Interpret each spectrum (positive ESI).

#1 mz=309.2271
81.0701   5 (C6H9+)
97.0648   5 (C6H9O+)
99.0804   10 (C6H11O+)
101.0961   7 (C6H13O+)
107.0856   4 (C8H11+)
109.0648   5 (C7H9O+)
115.0754   10 (C6H11O2+)
117.0910   100 (C6H13O2+)
123.0803   5 (C8H11O+)
175.1330   20 (C9H19O3+)
203.1068   4
245.1177   5
249.1101   6
251.1848   4 (C12H27O5+)
273.1492   6
291.1231   5
291.1600   6
309.2288   9 (C15H33O6+ precursor)
Result: Likely formula C15H32O6 ([M+H]+, ion C15H33O6+). Estimated probability 0.97. RT = 5.7 min

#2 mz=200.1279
89.0597   33 (C4H9O2+)
91.0542   4 (C7H7+)
93.0699   20 (C7H9+)
95.0491   20 (C6H7O+)
107.0855   4
121.0648   100 (C8H9O+)
133.1012   16
139.0753   3
150.1278   9
165.0910   17 (C10H13O2+)
168.1382   7
183.1016   24 (C10H15O3+)
Result: Composition C10H18NO3+; not identified further. Estimated probability 1.00. RT = 5.6 min

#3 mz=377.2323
169.1010   11 (C13H13+)
173.1326   16 (C13H17+)
183.1167   12 (C14H15+)
185.1325   13 (C14H17+)
187.1479   12 (C14H19+)
197.1325   75 (C15H17+)
201.1274   16 (C14H17O+)
211.1481   17 (C16H19+)
213.1275   31 (C15H17O+)
215.1432   53 (C15H19O+)
229.1589   16 (C16H21O+)
239.1440   11
239.1796   42 (C18H23+)
257.1539   28 (C17H21O2+)
257.1901   100 (C18H25O+)
281.1901   22 (C20H25O+)
299.2007   58 (C20H27O2+)
377.2333   16 (C22H33O5+ precursor)
Result: Composition C22H33O5+; not identified further. Estimated probability 1.00. RT = 6.7 min

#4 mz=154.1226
79.0544   3
81.0700   5 (C6H9+)
86.0601   3
91.0542   17 (C7H7+)
93.0699   21 (C7H9+)
95.0492   5 (C6H7O+)
95.0855   100 (C7H11+)
98.0600   3
100.0756   5 (C5H10NO+)
109.1012   52 (C8H13+)
112.0756   3
112.1120   11 (C7H14N+)
119.0855   25 (C9H11+)
136.1120   7 (C9H14N+)
137.0961   38 (C9H13O+)
154.1226   80 (C9H16NO+ precursor)
Result: Composition C9H16NO+; not identified further. Estimated probability 1.00. RT = 5.9 min

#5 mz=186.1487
79.0544   5 (C6H7+)
81.0700   7 (C6H9+)
91.0542   30 (C7H7+)
93.0698   26 (C7H9+)
95.0491   4
95.0854   88 (C7H11+)
100.0756   6
109.0649   3
109.1011   91 (C8H13+)
112.0756   3
112.1119   7 (C7H14N+)
119.0854   59 (C9H11+)
124.1120   4 (C8H14N+)
134.0963   18
136.1120   11 (C9H14N+)
137.0960   100 (C9H13O+)
154.1225   33 (C9H16NO+)
186.1487   88 (C10H20NO2+ precursor)
Result: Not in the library, but it fragments like gabapentin (NCC1(CC(=O)O)CCCCC1) offset by +14.0157 = +CH2. 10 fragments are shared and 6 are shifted. Ion C10H20NO2+, neutral C10H19NO2. Treat the relationship as a lead only. RT = 5.8 min

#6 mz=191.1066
101.0597   22 (C5H9O2+)
105.0336   17 (C7H5O+)
105.0699   30 (C8H9+)
107.0855   14 (C8H11+)
109.0648   62 (C7H9O+)
117.0698   21 (C9H9+)
119.0856   16 (C9H11+)
131.0856   31 (C10H11+)
133.1011   28 (C10H13+)
145.1012   84 (C11H13+)
147.1168   17 (C11H15+)
149.0961   18 (C10H13O+)
163.0754   13 (C10H11O2+)
163.1116   17 (C11H15O+)
173.0597   49
173.0959   25 (C12H13O+)
173.1323   21
191.1062   100 (C12H15O2+ precursor)
Result: Composition C12H15O2+; not identified further. Estimated probability 1.00. RT = 6.2 min

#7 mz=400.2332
89.0598   66 (C4H9O2+)
103.0389   29 (C4H7O3+)
107.0854   22 (C8H11+)
133.0859   45 (C6H13O3+)
165.0910   23 (C10H13O2+)
205.1224   26 (C13H17O2+)
283.1694   37 (C19H23O2+)
293.1769   25
301.1800   50 (C19H25O3+)
311.1641   24 (C20H23O3+)
319.1539   23 (C18H23O5+)
319.1907   100 (C19H27O4+)
329.1750   53 (C20H25O4+)
339.1806   22 (C18H27O6+)
347.1479   27
347.1856   87 (C20H27O5+)
365.1582   36
365.1965   100 (C20H29O6+)
Result: Likely formula C20H30O7 ([M+NH4]+, ion C20H34NO7+). Estimated probability 0.98. RT = 6.1 min

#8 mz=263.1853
79.0545   3
89.0597   7 (C4H9O2+)
97.1012   9 (C7H13+)
99.0441   3
103.0754   12 (C5H11O2+)
107.0855   4 (C8H11+)
121.0859   21 (C5H13O3+)
123.0805   3
125.0960   7 (C8H13O+)
187.1329   100 (C10H19O3+)
245.0786   4
Result: Likely formula C13H26O5 ([M+H]+, ion C13H27O5+). Class: Fatty Acyls. Estimated probability 0.99. RT = 6.4 min.
Chance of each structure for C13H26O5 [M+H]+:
0.17 COCCOCCOC(=O)CCCCCCCO (in silico)
0.83 not listed

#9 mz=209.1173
79.0544   54 (C6H7+)
81.0701   42 (C6H9+)
83.0493   85 (C5H7O+)
93.0699   87 (C7H9+)
95.0856   91 (C7H11+)
107.0856   89 (C8H11+)
109.0649   39 (C7H9O+)
119.0856   35 (C9H11+)
121.1012   56 (C9H13+)
133.1012   32 (C10H13+)
135.0441   46 (C8H7O2+)
135.1168   98 (C10H15+)
136.0475   72
145.1012   76 (C11H13+)
163.1118   100 (C11H15O+)
173.1326   31
191.1430   50
209.1170   59 (C12H17O3+ precursor)
Result: Composition C12H17O3+; not identified further. Estimated probability 1.00. RT = 6.7 min

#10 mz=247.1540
85.0285   9 (C4H5O2+)
91.0390   4
107.0856   3
113.0597   100 (C6H9O2+)
124.0870   16
131.0703   67 (C6H11O3+)
170.1176   18
171.1016   6 (C9H15O3+)
189.1124   13 (C9H17O4+)
202.1434   6
229.0972   9
Result: Composition C12H23O5+; not identified further. Estimated probability 0.91. RT = 5.7 min

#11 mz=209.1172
81.0700   9 (C6H9+)
83.0492   9 (C5H7O+)
93.0699   12 (C7H9+)
99.0441   16 (C5H7O2+)
105.0699   21 (C8H9+)
107.0855   14 (C8H11+)
109.0648   66 (C7H9O+)
119.0855   11 (C9H11+)
121.1012   9 (C9H13+)
131.0856   9 (C10H11+)
133.1012   11 (C10H13+)
135.1168   11 (C10H15+)
145.1012   76 (C11H13+)
147.1168   17 (C11H15+)
149.0962   9 (C10H13O+)
163.1117   65 (C11H15O+)
191.1066   100 (C12H15O2+)
209.1160   30 (C12H17O3+ precursor)
Result: Composition C12H17O3+; not identified further. Estimated probability 1.00. RT = 6.1 min

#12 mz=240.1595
79.0544   6 (C6H7+)
81.0700   6 (C6H9+)
96.0808   100 (C6H10N+)
101.0598   6 (C5H9O2+)
105.0335   4 (C7H5O+)
109.0649   11 (C7H9O+)
114.0914   22 (C6H12NO+)
146.1046   3
160.1203   5
162.1361   5
163.0755   14 (C10H11O2+)
204.1480   7
205.1224   15 (C13H17O2+)
222.1487   79 (C13H20NO2+)
223.1328   5 (C13H19O3+)
240.1587   5 (C13H22NO3+ precursor)
Result: Composition C13H22NO3+; not identified further. Estimated probability 1.00. RT = 6.4 min

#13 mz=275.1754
95.0492   4 (C6H7O+)
105.0336   100 (C7H5O+)
136.1121   5 (C9H14N+)
137.0961   5 (C9H13O+)
149.1325   5 (C11H17+)
154.1226   4 (C9H16NO+)
166.1592   6 (C11H20N+)
194.1538   5 (C12H20NO+)
212.1646   67
230.1751   5
258.1490   14 (C16H20NO2+)
275.1748   5 (C16H23N2O2+ precursor)
Result: Likely formula C16H22N2O2 ([M+H]+, ion C16H23N2O2+). Estimated probability 0.71. RT = 6.6 min

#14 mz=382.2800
97.0649   22 (C6H9O+)
115.0754   100 (C6H11O2+)
117.0910   35 (C6H13O2+)
127.0753   3
173.1173   7 (C9H17O3+)
175.1330   11 (C9H19O3+)
210.1102   6
231.1588   8
301.1441   6
301.1802   3
319.1544   7
329.1383   7
329.1754   6
347.1490   10
347.1865   7
365.1597   9
365.1975   4
382.2749   6
Result: Likely formula C18H36O7 ([M+NH4]+, ion C18H40NO7+). Class: Organooxygen compounds. Estimated probability 0.94. RT = 6.5 min.
Chance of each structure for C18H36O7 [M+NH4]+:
0.07 CC(O)COC(C)COC(C)COC(C)COC(C)COCC1CO1 (in silico)
0.04 CC(O)COC(C)COCC(C)OCC(C)OCC1COC(C)(C)O1
0.03 CC(=O)COCC(C)OCC(C)OCC(C)OCC(C)OCC(C)O (in silico)
0.86 not listed

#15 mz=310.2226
101.0597   100 (C5H9O2+)
106.0732   4
275.1282   4
293.1389   3
Result: Likely formula C14H28O6 ([M+NH4]+, ion C14H32NO6+). Estimated probability 0.98. RT = 6.4 min

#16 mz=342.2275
109.1012   7 (C8H13+)
137.0962   4
140.1070   7 (C8H14NO+)
154.1227   100 (C9H16NO+)
172.1333   32 (C9H18NO2+)
243.1383   3
261.1489   5 (C16H21O3+)
279.1599   4
289.1442   5
306.2064   7 (C18H28NO3+)
307.1545   8
324.2218   4
325.1644   6
Result: Likely formula C18H31NO5 ([M+H]+, ion C18H32NO5+). Estimated probability 0.90. RT = 6.4 min

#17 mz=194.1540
79.0544   31 (C6H7+)
81.0701   61 (C6H9+)
84.0809   21 (C5H10N+)
93.0699   63 (C7H9+)
95.0857   24 (C7H11+)
96.0808   39 (C6H10N+)
107.0856   44 (C8H11+)
110.0965   34 (C7H12N+)
121.1013   27 (C9H13+)
124.1123   24 (C8H14N+)
134.0600   32
135.0441   26
135.1169   29 (C10H15+)
138.0550   49
152.1157   23
166.1591   100 (C11H20N+)
176.1166   28
194.1550   26 (C12H20NO+ precursor)
Result: Composition C12H20NO+; not identified further. Estimated probability 1.00. RT = 6.7 min

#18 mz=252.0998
79.0544   7 (C6H7+)
93.0700   30 (C7H9+)
97.0648   6 (C6H9O+)
121.0648   24 (C8H9O+)
132.0807   6
139.0754   15 (C8H11O2+)
147.0571   74 (C7H12ClO+)
157.0418   9 (C8H10ClO+)
170.1258   5
175.0522   100 (C8H12ClO2+)
175.0742   9
193.0630   5 (C8H14ClO3+)
196.1051   13
208.0758   21
234.1550   7
235.0736   35 (C10H16ClO4+)
235.1335   7
252.1016   8 (C10H19ClNO4+ precursor)
Result: Likely formula C10H15ClO4 ([M+NH4]+, ion C10H19ClNO4+). Estimated probability 0.96. RT = 6.5 min

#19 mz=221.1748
85.0649   7 (C5H9O+)
87.0805   100 (C5H11O+)
103.0390   8 (C4H7O3+)
103.0754   8 (C5H11O2+)
105.0698   7 (C8H9+)
107.0855   7 (C8H11+)
119.0856   8 (C9H11+)
121.1011   11 (C9H13+)
133.1011   10 (C10H13+)
145.1223   31 (C8H17O2+)
161.0960   13
163.1116   7
175.0876   13
175.1111   11
179.1064   7
203.0696   10
203.1058   13
203.1420   7
Result: Likely formula C11H24O4 ([M+H]+, ion C11H25O4+). Class: Organooxygen compounds. Estimated probability 0.96. RT = 5.7 min

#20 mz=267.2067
96.0808   23 (C6H10N+)
109.1012   7 (C8H13+)
114.0914   14 (C6H12NO+)
119.0856   7 (C9H11+)
126.0913   5 (C7H12NO+)
137.0961   56 (C9H13O+)
249.1494   4
250.1803   100 (C15H24NO2+)
267.2068   31 (C15H27N2O2+ precursor)
Result: Composition C15H27N2O2+; not identified further. Estimated probability 0.99. RT = 6.7 min

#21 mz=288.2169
81.0700   8 (C6H9+)
85.0649   4
93.0699   4
95.0855   4
97.0648   4 (C6H9O+)
97.1012   4
99.0804   4
109.1012   11 (C8H13+)
121.1012   11 (C9H13+)
137.0961   4
139.1117   42 (C9H15O+)
154.1226   5 (C9H16NO+)
155.1066   7 (C9H15O2+)
156.1384   30 (C9H18NO+)
157.1223   12 (C9H17O2+)
172.1332   5 (C9H18NO2+)
173.1173   7 (C9H17O3+)
174.1489   100 (C9H20NO2+)
Result: Composition C15H30NO4+; not identified further. Estimated probability 0.99. RT = 6.4 min

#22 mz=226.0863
133.0284   100 (C8H5O2+)
208.0757   12 (C14H10NO+)
226.0863   14 (C14H12NO2+ precursor)
Result: Likely formula C14H11NO2 ([M+H]+, ion C14H12NO2+). Estimated probability 0.97. RT = 6.3 min

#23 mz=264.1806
85.0285   4 (C4H5O2+)
101.0598   5 (C5H9O2+)
113.0597   77 (C6H9O2+)
115.0753   3
131.0703   100 (C6H11O3+)
171.1017   14 (C9H15O3+)
189.1122   25 (C9H17O4+)
247.1542   32 (C12H23O5+)
Result: Likely formula C12H22O5 ([M+NH4]+, ion C12H26NO5+). Estimated probability 0.95. RT = 5.7 min

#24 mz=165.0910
79.0544   4
91.0542   8 (C7H7+)
93.0699   13 (C7H9+)
94.0732   12
95.0491   5 (C6H7O+)
95.0855   21 (C7H11+)
105.0699   27 (C8H9+)
109.0648   4
119.0492   28 (C8H7O+)
119.0856   16 (C9H11+)
120.0525   91
121.0648   10 (C8H9O+)
123.0804   100 (C8H11O+)
129.0698   4 (C10H9+)
137.0961   5 (C9H13O+)
147.0804   27 (C10H11O+)
165.0913   55 (C10H13O2+ precursor)
Result: Composition C10H13O2+; not identified further. Estimated probability 1.00. RT = 6.0 min

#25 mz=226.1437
79.0544   4
95.0492   12 (C6H7O+)
96.0808   100 (C6H10N+)
112.0758   3
114.0913   9 (C6H12NO+)
123.0804   3
145.1012   4
149.0598   16 (C9H9O2+)
163.1117   8 (C11H15O+)
173.0961   3
180.1379   3
190.1221   10 (C12H16NO+)
191.0709   3
191.1066   27 (C12H15O2+)
208.1331   99 (C12H18NO2+)
209.1172   5 (C12H17O3+)
226.1433   11 (C12H20NO3+ precursor)
Result: Composition C12H20NO3+; not identified further. Estimated probability 1.00. RT = 5.7 min

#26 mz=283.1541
93.0699   23 (C7H9+)
95.0855   23 (C7H11+)
99.0441   73 (C5H7O2+)
101.0597   33 (C5H9O2+)
107.0855   24 (C8H11+)
109.0648   27 (C7H9O+)
121.1010   18 (C9H13+)
123.0804   21 (C8H11O+)
137.0961   35 (C9H13O+)
149.0963   21 (C10H13O+)
165.0911   35 (C10H13O2+)
183.1017   70 (C10H15O3+)
187.1116   23 (C13H15O+)
205.1224   62 (C13H17O2+)
219.1378   19 (C14H19O2+)
223.1328   69 (C13H19O3+)
247.1333   64 (C15H19O3+)
265.1437   100 (C15H21O4+)
Result: Composition C15H23O5+; not identified further. Estimated probability 1.00. RT = 6.1 min

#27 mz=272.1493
81.0701   5 (C6H9+)
95.0855   6 (C7H11+)
99.0441   54 (C5H7O2+)
101.0597   5 (C5H9O2+)
105.0335   9 (C7H5O+)
109.0648   5 (C7H9O+)
119.0855   5 (C9H11+)
123.0805   11 (C8H11O+)
149.0598   100 (C9H9O2+)
163.0753   7 (C10H11O2+)
177.1273   5 (C12H17O+)
181.0859   5 (C10H13O3+)
195.1016   9 (C11H15O3+)
219.1380   12
237.1124   6 (C13H17O4+)
237.1487   15
254.1905   20
255.1228   34 (C13H19O5+)
Result: Likely formula C13H18O5 ([M+NH4]+, ion C13H22NO5+). Estimated probability 0.99. RT = 6.2 min

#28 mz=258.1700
81.0700   3
93.0699   6 (C7H9+)
95.0854   3
99.0804   3
107.0855   3
111.0805   58 (C7H11O+)
113.0597   100 (C6H9O2+)
119.0856   4 (C9H11+)
121.1012   8 (C9H13+)
135.1168   3
159.1170   4
163.1119   5 (C11H15O+)
177.1274   14 (C12H17O+)
181.1221   4
195.1381   16 (C12H19O2+)
205.1225   16 (C13H17O2+)
223.1330   51 (C13H19O3+)
241.1436   44 (C13H21O4+)
Result: Composition C13H24NO4+; not identified further. Class: Lactones. Estimated probability 1.00. RT = 6.5 min

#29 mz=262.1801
91.0543   81 (C7H7+)
95.0856   15 (C7H11+)
117.0699   100 (C9H9+)
125.0598   26 (C7H9O2+)
129.0699   12 (C10H9+)
131.0856   31 (C10H11+)
143.0857   28 (C11H11+)
145.1013   16 (C11H13+)
147.0807   13 (C10H11O+)
185.0809   35
185.1325   59 (C14H17+)
199.1481   15 (C15H19+)
209.1329   26 (C16H17+)
227.1445   11
231.0866   11
244.1695   23 (C16H22NO+)
245.1016   13
262.1809   78 (C16H24NO2+ precursor)
Result: Composition C16H24NO2+; not identified further. Estimated probability 0.99. RT = 5.8 min

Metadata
Source given for the study: environmental samples
Instrument: Q Exactive
Study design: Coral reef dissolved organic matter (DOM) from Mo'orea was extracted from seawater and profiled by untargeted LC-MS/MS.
Setting: coral reef, Mo'orea
Material: seawater DOM (PPL extract)
Method: Q Exactive LC-MS/MS, PPL extract
Project: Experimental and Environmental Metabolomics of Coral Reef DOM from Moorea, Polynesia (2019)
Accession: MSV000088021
